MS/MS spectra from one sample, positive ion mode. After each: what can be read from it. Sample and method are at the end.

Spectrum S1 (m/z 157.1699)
157.1699 (10) C9H21N2+ (precursor)
114.1277 (49) C7H16N+ (loss of C2H5N)
114.0914 (4)
100.1119 (100) C6H14N+ (loss of C3H7N)
86.0963 (56) C5H12N+ (loss of C4H9N)
72.0807 (21) C4H10N+ (loss of C5H11N)
70.0652 (3)
58.0655 (3)
55.0546 (4)
Annotation: Ion C9H21N2+, likely [M+H]+ of C9H20N2; structure open. tR 62 s.

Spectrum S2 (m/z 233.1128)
233.1128 (12) C9H17N2O5+ (precursor)
215.1029 (7) C9H15N2O4+ (loss of H2O)
198.0757 (16) C9H12NO4+ (loss of H2O + NH3)
187.1075 (40) C8H15N2O3+ (loss of CH2O2)
173.0918 (11) C7H13N2O3+ (loss of C2H4O2)
170.0811 (4) C8H12NO3+ (loss of CH5NO2)
169.0972 (3) C8H13N2O2+ (loss of CH2O2 + H2O)
152.0704 (27) C8H10NO2+ (loss of CH7NO3)
142.0862 (10) C7H12NO2+ (loss of C2H5NO3)
129.1020 (2) C6H13N2O+
127.0864 (23) C6H11N2O+
120.0655 (4)
119.0895 (4)
118.0861 (50) C5H12NO2+
115.0499 (3) C4H7N2O2+
110.0236 (8) C5H4NO2+
99.0915 (10) C5H11N2+
98.0236 (6) C4H4NO2+
88.0392 (58) C3H6NO2+
87.0552 (5) C3H7N2O+
86.0963 (36) C5H12N+
85.0394 (4) C3H5N2O+
82.0650 (4)
74.0601 (2) C3H8NO+
73.0841 (5)
72.0807 (100) C4H10N+
70.0287 (4) C3H4NO+
55.0544 (9) C4H7+
Annotation: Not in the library, but it fragments like aspartylleucine (CC(C)CC(NC(=O)C(N)CC(=O)O)C(=O)O) offset by -14.0157 = -CH2. So [M+H]+ of C9H16N2O5. Reads as one CH2 fewer (demethylated form or lower homolog). Treat the relationship as a lead only. tR 64 s.

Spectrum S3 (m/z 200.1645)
200.1643 (70) C11H22NO2+ (precursor)
172.1690 (3) C10H22NO+ (loss of CO)
154.1589 (100) C10H20N+ (loss of CH2O2)
153.9559 (2)
146.9611 (2)
144.1019 (4)
128.9505 (2)
112.1120 (8) C7H14N+ (loss of C4H8O2)
98.0963 (22) C6H12N+
88.0392 (22)
86.0963 (49) C5H12N+
84.0808 (3) C5H10N+
72.0807 (2) C4H10N+
71.0855 (28)
70.0651 (7) C4H8N+
69.0699 (28) C5H9+
56.0497 (6) C3H6N+
55.9346 (3)
Annotation: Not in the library, but it fragments like 2-methyl-2-(piperidin-1-yl)propanoic acid (CC(C)(C(=O)O)N1CCCCC1) offset by +28.0313 = +C2H4. Likely C11H21NO2, observed as [M+H]+. The scaffold is a hypothesis. tR 69 s.

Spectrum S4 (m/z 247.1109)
247.1099 (19) C10H19N2O3S+ (precursor)
184.0965 (2)
118.0861 (9) C5H12NO2+
101.0708 (2)
84.0443 (9) C4H6NO+
72.0807 (17) C4H10N+
70.0651 (100) C4H8N+
Annotation: The ion is C10H19N2O3S+. Class: Carboxylic acids and derivatives. tR 70 s.

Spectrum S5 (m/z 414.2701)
414.2711 (75) C19H36N5O5+ (precursor)
396.2607 (2)
301.1859 (3)
299.1715 (2)
268.1650 (3)
244.1650 (5) C11H22N3O3+
240.1700 (4) C12H22N3O2+
186.1233 (11) C8H16N3O2+
183.1488 (4) C10H19N2O+
155.0812 (40) C7H11N2O2+
147.1125 (13) C6H15N2O2+
130.0861 (9) C6H12NO2+
129.1020 (34) C6H13N2O+
127.0864 (58) C6H11N2O+
116.0705 (2)
110.0712 (4) C5H8N3+
86.0963 (17) C5H12N+
84.0806 (32) C5H10N+
72.0807 (2)
70.0650 (100) C4H8N+
Annotation: Ion C19H36N5O5+, likely [M+H]+ of C19H35N5O5; structure open. tR 73 s.
Chance of each structure for C19H35N5O5 [M+H]+: CC(C)CC(N)C(=O)NCC(=O)N1CCCC1C(=O)NC(CCCCN)C(=O)O (in silico): 11%; CCC(C)C(N)C(=O)NCC(=O)N1CCCC1C(=O)NC(CCCCN)C(=O)O (in silico): 6%; not listed: 83%

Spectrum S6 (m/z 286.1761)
286.1757 (9) C13H24N3O4+ (precursor)
197.1282 (12) C10H17N2O2+ (loss of C3H7NO2)
189.1234 (3) C8H17N2O3+ (loss of C5H7NO)
187.1076 (8) C8H15N2O3+ (loss of C5H9NO)
169.1333 (19) C9H17N2O+
154.0609 (3)
112.0505 (3)
86.0963 (4) C5H12N+
84.0807 (16) C5H10N+
72.0807 (13) C4H10N+
70.0651 (100) C4H8N+
Annotation: Level 3: related to the [M+H]+ ion of H-Pro-Val-OH, CC(C)C(NC(=O)C1CCCN1)C(=O)O, with +C3H5NO (+71.0371 Da). That gives C13H23N3O4 ([M+H]+). Reads as an alanine-size residue added. The link is tentative. tR 77 s.

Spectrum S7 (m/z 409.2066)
409.2074 (22) C19H29N4O6+ (precursor)
244.1289 (4)
226.1181 (3)
166.0863 (2)
147.0764 (3)
129.1020 (28) C6H13N2O+
120.0807 (11) C8H10N+
110.0711 (4)
101.1073 (4)
86.0963 (2)
84.0806 (100) C5H10N+
84.0443 (5) C4H6NO+
70.0651 (4) C4H8N+
56.0496 (4) C3H6N+
Annotation: Ion C19H29N4O6+, likely [M+H]+ of C19H28N4O6; structure open. tR 81 s.
Chance of each structure for C19H28N4O6 [M+H]+: Lys-Asp-Phe, NCCCCC(N)C(=O)NC(CC(=O)O)C(=O)NC(Cc1ccccc1)C(=O)O: 49%; not listed: 51%

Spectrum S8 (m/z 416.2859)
416.2860 (91) C19H38N5O5+ (precursor)
317.2179 (2) C14H29N4O4+ (loss of C5H9NO)
301.1511 (2)
270.1809 (2) C13H24N3O3+
260.1967 (9) C12H26N3O3+
246.1806 (5) C11H24N3O3+
242.1862 (2) C12H24N3O2+
204.1340 (13) C8H18N3O3+
187.1073 (3) C8H15N2O3+
186.1240 (4) C8H16N3O2+
185.1647 (6) C10H21N2O+
171.1128 (4)
157.0972 (4)
147.1127 (34) C6H15N2O2+
143.1178 (14) C7H15N2O+
137.0459 (2)
130.0862 (32) C6H12NO2+
129.1021 (54) C6H13N2O+
129.0659 (2) C5H9N2O2+
116.0707 (3) C5H10NO2+
101.1073 (2)
86.0963 (100) C5H12N+
84.0807 (50) C5H10N+
75.0552 (3)
72.0807 (61) C4H10N+
70.0651 (15) C4H8N+
69.0699 (6)
55.0544 (4)
Annotation: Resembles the [M+H]+ spectrum of leucylvalyllysine (CC(C)CC(N)C(=O)NC(C(=O)NC(CCCCN)C(=O)O)C(C)C, m/z 359.2653); the precursor differs by +C2H3NO. Ion C19H38N5O5+, neutral C19H37N5O5. The scaffold is a hypothesis. tR 89 s.

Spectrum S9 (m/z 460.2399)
460.2337 (3)
314.1703 (6) C14H24N3O5+
296.1593 (8) C14H22N3O4+
243.1337 (15) C11H19N2O4+
225.1227 (6) C11H17N2O3+
218.1132 (83) C8H16N3O4+
215.1387 (49) C10H19N2O3+
201.0866 (20) C8H13N2O4+
200.1025 (5) C8H14N3O3+
197.1281 (18) C10H17N2O2+
184.0603 (8) C8H10NO4+
183.0763 (4)
170.1176 (9) C9H16NO2+
147.0762 (82) C5H11N2O3+
130.0498 (63) C5H8NO3+
129.1020 (22) C6H13N2O+
129.0658 (17) C5H9N2O2+
120.0808 (3)
102.0548 (28) C4H8NO2+
101.0707 (10) C4H9N2O+
89.0706 (6) C3H9N2O+
86.0963 (100) C5H12N+
84.0807 (41) C5H10N+
84.0443 (73) C4H6NO+
72.0807 (19) C4H10N+
70.0651 (19) C4H8N+
69.0698 (9) C5H9+
56.0496 (4) C3H6N+
Annotation: Ion C19H34N5O8+, likely [M+H]+ of C19H33N5O8; structure open. tR 90 s.
Chance of each structure for C19H33N5O8 [M+H]+: CCC(C)C(NC(=O)C(N)CCC(=O)O)C(=O)NC(C)C(=O)NC(CCC(N)=O)C(=O)O (in silico): 16%; not listed: 84%

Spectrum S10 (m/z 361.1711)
343.1591 (2)
286.1401 (4) C12H20N3O5+ (loss of C2H5NO2)
242.1494 (6) C11H20N3O3+
230.1134 (3)
230.0765 (3)
202.0818 (2)
191.0660 (19) C6H11N2O5+
185.1643 (3)
173.0556 (5) C6H9N2O4+
171.1126 (14) C8H15N2O2+
166.0858 (3)
156.0290 (5) C6H6NO4+
147.0762 (3)
143.1177 (36) C7H15N2O+
131.1181 (3)
130.0500 (3)
120.0657 (2)
110.0235 (6) C5H4NO2+
101.0707 (2)
88.0391 (12) C3H6NO2+
87.0551 (5) C3H7N2O+
86.0963 (100) C5H12N+
84.0443 (5) C4H6NO+
74.0598 (4)
72.0807 (11) C4H10N+
70.0651 (9) C4H8N+
70.0287 (3)
69.0698 (5) C5H9+
Annotation: Ion C14H25N4O7+, likely [M+H]+ of C14H24N4O7; structure open. tR 101 s.

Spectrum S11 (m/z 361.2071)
361.2044 (3) C15H29N4O6+ (precursor)
343.1970 (5) C15H27N4O5+ (loss of H2O)
248.1238 (4) C9H18N3O5+
242.1493 (22) C11H20N3O3+
231.0979 (3)
230.1126 (10) C9H16N3O4+
230.0771 (8) C8H12N3O5+
225.1230 (6) C11H17N2O3+
213.0860 (4) C9H13N2O4+
208.0966 (3)
202.0819 (4)
185.0552 (3)
166.0860 (4) C9H12NO2+
132.1021 (3)
131.1179 (11) C6H15N2O+
120.0655 (7) C4H10NO3+
101.0707 (3)
98.0235 (3)
88.0392 (7) C3H6NO2+
87.0551 (8) C3H7N2O+
86.0963 (100) C5H12N+
84.0442 (8) C4H6NO+
83.0602 (5) C4H7N2+
74.0599 (3)
72.0807 (9) C4H10N+
70.0651 (7) C4H8N+
70.0286 (4)
69.0698 (7) C5H9+
Annotation: Ion C15H29N4O6+, likely [M+H]+ of C15H28N4O6; structure open. tR 126 s.
Chance of each structure for C15H28N4O6 [M+H]+: Ile-Gln-Thr, CCC(C)C(N)C(=O)NC(CCC(N)=O)C(=O)NC(C(=O)O)C(C)O: 24%; Leu-Gln-Thr, CC(C)CC(N)C(=O)NC(CCC(N)=O)C(=O)NC(C(=O)O)C(C)O: 7%; not listed: 69%

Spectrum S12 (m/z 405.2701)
387.1856 (3)
235.0921 (3)
203.1387 (100) C9H19N2O3+
201.1231 (9) C9H17N2O3+
185.1289 (4) C9H17N2O2+
177.0866 (5) C6H13N2O4+
173.1283 (2)
171.1123 (3)
159.0762 (2)
157.1335 (14) C8H17N2O+
156.1016 (2)
143.1179 (4)
132.1018 (65) C6H14NO2+
130.0496 (2)
129.1021 (3)
110.0711 (13) C5H8N3+
88.0393 (4)
86.0963 (99) C5H12N+
84.0807 (8) C5H10N+
84.0444 (3)
74.0599 (11) C3H8NO+
72.0807 (26) C4H10N+
70.0651 (13) C4H8N+
60.0446 (3)
56.0496 (3)
55.0544 (2)
Annotation: The ion is C18H37N4O6+. tR 134 s.

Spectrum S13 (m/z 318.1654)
229.1180 (17)
213.1596 (3)
205.0816 (9) C7H13N2O5+
201.1231 (13)
187.0713 (3) C7H11N2O4+
185.1645 (5)
183.1121 (3)
169.0969 (3)
159.0766 (2) C6H11N2O3+
141.1021 (3) C7H13N2O+
124.0391 (3)
102.0546 (2) C4H8NO2+
90.0549 (3)
88.0391 (4)
86.0963 (100) C5H12N+
72.0806 (8) C4H10N+
70.0651 (18) C4H8N+
69.0699 (9) C5H9+
Annotation: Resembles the [M+H]+ spectrum of Leu-Glu (CC(C)CC(N)C(=O)NC(CCC(=O)O)C(=O)O, m/z 261.1445); the precursor differs by +C2H3NO. Likely C13H23N3O6, observed as [M+H]+. The scaffold is a hypothesis. tR 134 s.

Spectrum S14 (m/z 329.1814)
329.1812 (18) C14H25N4O5+ (precursor)
312.1544 (6) C14H22N3O5+ (loss of NH3)
266.1490 (4)
232.1286 (9) C9H18N3O4+ (loss of C5H7NO)
215.1026 (4) C9H15N2O4+
214.1184 (2)
213.0864 (3)
212.1026 (17) C9H14N3O3+
198.0755 (5) C9H12NO4+
186.1239 (5) C8H16N3O2+
184.1079 (2)
173.0921 (4)
167.0814 (6) C8H11N2O2+
152.0704 (7) C8H10NO2+
141.1018 (2)
127.0862 (5) C6H11N2O+
125.0708 (2)
116.0705 (3)
115.0868 (3)
87.0551 (3)
84.0806 (3)
72.0807 (7) C4H10N+
70.0651 (100) C4H8N+
Annotation: Ion C14H25N4O5+, likely [M+H]+ of C14H24N4O5; structure open. tR 137 s.
Chance of each structure for C14H24N4O5 [M+H]+: Pro-Asn-Val, CC(C)C(NC(=O)C(CC(N)=O)NC(=O)C1CCCN1)C(=O)O: 23%; not listed: 77%

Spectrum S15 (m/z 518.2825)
518.2802 (36) C22H40N5O9+ (precursor)
259.0912 (2)
243.1332 (2)
240.1338 (7) C11H18N3O3+
197.1283 (3)
195.1127 (3)
132.1020 (6) C6H14NO2+
129.1021 (32) C6H13N2O+
102.0549 (5) C4H8NO2+
101.1074 (3)
86.0963 (18) C5H12N+
84.0807 (100) C5H10N+
84.0443 (13) C4H6NO+
72.0806 (3)
70.0650 (7) C4H8N+
60.0444 (2)
56.0496 (5) C3H6N+
Annotation: The ion is C22H40N5O9+. tR 150 s.

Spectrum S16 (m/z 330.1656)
330.1653 (10) C14H24N3O6+ (precursor)
233.1127 (3)
213.0866 (13) C9H13N2O4+
185.0919 (7) C8H13N2O3+
72.0807 (3)
70.0651 (100) C4H8N+
Annotation: Ion C14H24N3O6+, likely [M+H]+ of C14H23N3O6; structure open. tR 155 s.
Chance of each structure for C14H23N3O6 [M+H]+: Pro-Asp-Val, CC(C)C(NC(=O)C(CC(=O)O)NC(=O)C1CCCN1)C(=O)O: 48%; not listed: 52%

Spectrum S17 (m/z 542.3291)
542.3292 (100) C24H44N7O7+ (precursor)
357.2483 (4)
244.1653 (54) C11H22N3O3+
226.1551 (8) C11H20N3O2+
211.1443 (5) C11H19N2O2+
205.0969 (12) C11H13N2O2+
186.0873 (42) C7H12N3O3+
183.1495 (4) C10H19N2O+
177.1017 (23) C10H13N2O+
169.0607 (33) C7H9N2O3+
158.0913 (5)
152.0342 (17) C7H6NO3+
147.1125 (17) C6H15N2O2+
141.0659 (9) C6H9N2O2+
130.0862 (14) C6H12NO2+
129.1021 (30) C6H13N2O+
129.0657 (14) C5H9N2O2+
125.0709 (5) C6H9N2O+
124.0394 (6) C6H6NO2+
121.0841 (4)
120.0807 (38) C8H10N+
110.0708 (14) C5H8N3+
101.1073 (5) C5H13N2+
86.0963 (24) C5H12N+
84.0806 (36) C5H10N+
84.0444 (16) C4H6NO+
75.0552 (54) C2H7N2O+
70.0651 (99) C4H8N+
Annotation: Ion C24H44N7O7+, likely [M+H]+ of C24H43N7O7; structure open. tR 156 s.

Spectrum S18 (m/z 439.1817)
421.1702 (4) C19H25N4O7+ (loss of H2O)
403.1618 (5) C19H23N4O6+ (loss of 2 H2O)
320.1237 (5) C15H18N3O5+
274.1029 (5) C10H16N3O6+
263.1018 (15) C13H15N2O4+
256.0919 (6) C10H14N3O5+
254.1321 (14)
253.1291 (11) C11H17N4O3+
236.1223 (6)
235.1044 (7)
217.0971 (8) C12H13N2O2+
177.0868 (8) C6H13N2O4+
159.0763 (16) C6H11N2O3+
157.1338 (3)
157.0806 (6)
156.0766 (30) C6H10N3O2+
120.0806 (100) C8H10N+
111.0747 (4)
110.0711 (25) C5H8N3+
103.0541 (3)
102.0547 (3)
88.0392 (3)
86.0963 (14) C5H12N+
74.0599 (3)
72.0807 (5) C4H10N+
71.0685 (3)
70.0651 (14) C4H8N+
56.0496 (2)
Annotation: Ion C19H27N4O8+, likely [M+H]+ of C19H26N4O8; structure open. tR 157 s.
Chance of each structure for C19H26N4O8 [M+H]+: CC(O)C(NC(=O)CNC(=O)C(CC(=O)O)NC(=O)C(N)Cc1ccccc1)C(=O)O (in silico): 20%; not listed: 80%

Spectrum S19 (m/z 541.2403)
337.1499 (13) C15H21N4O5+
319.1390 (7) C15H19N4O4+
274.1181 (3)
262.1182 (5) C13H16N3O3+
217.0962 (2)
205.0969 (38) C11H13N2O2+
188.0707 (3)
177.1020 (57) C10H13N2O+
172.0715 (5) C6H10N3O3+
155.0448 (2)
146.0600 (2)
133.0607 (13) C4H9N2O3+
127.0500 (3)
120.0807 (100) C8H10N+
110.0714 (2)
76.0392 (7) C2H6NO2+
70.0650 (3)
Annotation: Ion C26H33N6O7+, likely [M+H]+ of C26H32N6O7; structure open. tR 166 s.
Chance of each structure for C26H32N6O7 [M+H]+: NCC(=O)NC(Cc1ccccc1)C(=O)NCC(=O)NC(Cc1ccccc1)C(=O)NCC(=O)NCC(=O)O (in silico): 16%; NC(Cc1ccccc1)C(=O)NCC(=O)NCC(=O)NC(Cc1ccccc1)C(=O)NCC(=O)NCC(=O)O (in silico): 3%; NCC(=O)NC(Cc1ccccc1)C(=O)NCC(=O)NCC(=O)NC(Cc1ccccc1)C(=O)NCC(=O)O (in silico): 3%; not listed: 78%

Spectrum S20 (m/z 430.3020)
430.3015 (64) C20H40N5O5+ (precursor)
317.2176 (3) C14H29N4O4+
227.1750 (3) C12H23N2O2+
215.1383 (3)
204.1340 (34) C8H18N3O3+
199.1802 (13) C11H23N2O+
187.1076 (3) C8H15N2O3+
186.1235 (7) C8H16N3O2+
147.1127 (10) C6H15N2O2+
141.1021 (2) C7H13N2O+
130.0860 (11) C6H12NO2+
129.1021 (29) C6H13N2O+
110.0713 (2) C5H8N3+
86.0963 (100) C5H12N+
84.0807 (41) C5H10N+
84.0443 (2) C4H6NO+
72.0807 (9) C4H10N+
70.0651 (18) C4H8N+
69.0698 (3)
Annotation: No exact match. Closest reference: isoleucylisoleucyllysine, CCC(C)C(N)C(=O)NC(C(=O)NC(CCCCN)C(=O)O)C(C)CC ([M+H]+ 373.2809), shifted by +57.0215 (+C2H3NO). So [M+H]+ of C20H39N5O5. The scaffold is a hypothesis. tR 167 s.

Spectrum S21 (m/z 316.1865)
316.1861 (11) C14H26N3O5+ (precursor)
219.1337 (6) C9H19N2O4+ (loss of C5H7NO)
203.1024 (3) C8H15N2O4+
201.1232 (8)
199.1075 (11)
173.1283 (17) C8H17N2O2+
171.1126 (9) C8H15N2O2+
129.1022 (2) C6H13N2O+
128.1070 (3)
116.0705 (28) C5H10NO2+
101.0709 (5)
86.0963 (4) C5H12N+
74.0599 (12)
72.0807 (11) C4H10N+
70.0651 (100) C4H8N+
56.0496 (3)
Annotation: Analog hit: Pro-ile | CCC(C)C(NC(=O)C1CCCN1)C(=O)O | [M+H]+ | delta +87.0320 | +C3H5NO2. Ion C14H26N3O5+, neutral C14H25N3O5. The link is tentative. tR 171 s.

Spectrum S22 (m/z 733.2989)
601.2445 (26) C24H37N6O12+
488.1618 (72)
359.1190 (38)
259.0918 (17) C10H15N2O6+
246.1441 (14) C10H20N3O4+
241.0813 (16) C10H13N2O5+
230.0770 (68) C8H12N3O5+
213.0509 (26)
202.0820 (24) C7H12N3O4+
195.0397 (14) C8H7N2O4+
185.0555 (27) C7H9N2O4+
184.0720 (26) C7H10N3O3+
181.0608 (13) C8H9N2O3+
167.0449 (19) C7H7N2O3+
157.0607 (13) C6H9N2O3+
143.0451 (26) C5H7N2O3+
133.0607 (31) C4H9N2O3+
130.0496 (18) C5H8NO3+
129.1018 (13) C6H13N2O+
102.0549 (80) C4H8NO2+
98.0235 (23) C4H4NO2+
88.0392 (50) C3H6NO2+
87.0552 (46) C3H7N2O+
86.0962 (78) C5H12N+
84.0806 (25) C5H10N+
84.0443 (100) C4H6NO+
70.0651 (23) C4H8N+
70.0287 (20) C3H4NO+
Annotation: Ion C28H45N8O15+, likely [M+H]+ of C28H44N8O15; structure open. tR 172 s.

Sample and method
Organism or sample type: Mus musculus
Instrument: Q Exactive
Preparation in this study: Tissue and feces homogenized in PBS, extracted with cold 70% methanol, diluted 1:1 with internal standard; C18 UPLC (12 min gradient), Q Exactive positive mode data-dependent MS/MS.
Material: duodenum
Genotype: Baat knockout
Extract: 70% methanol
Project: BAAT knockout mouse metabolome
Keywords: Mouse, bile acid, BAAT
MassIVE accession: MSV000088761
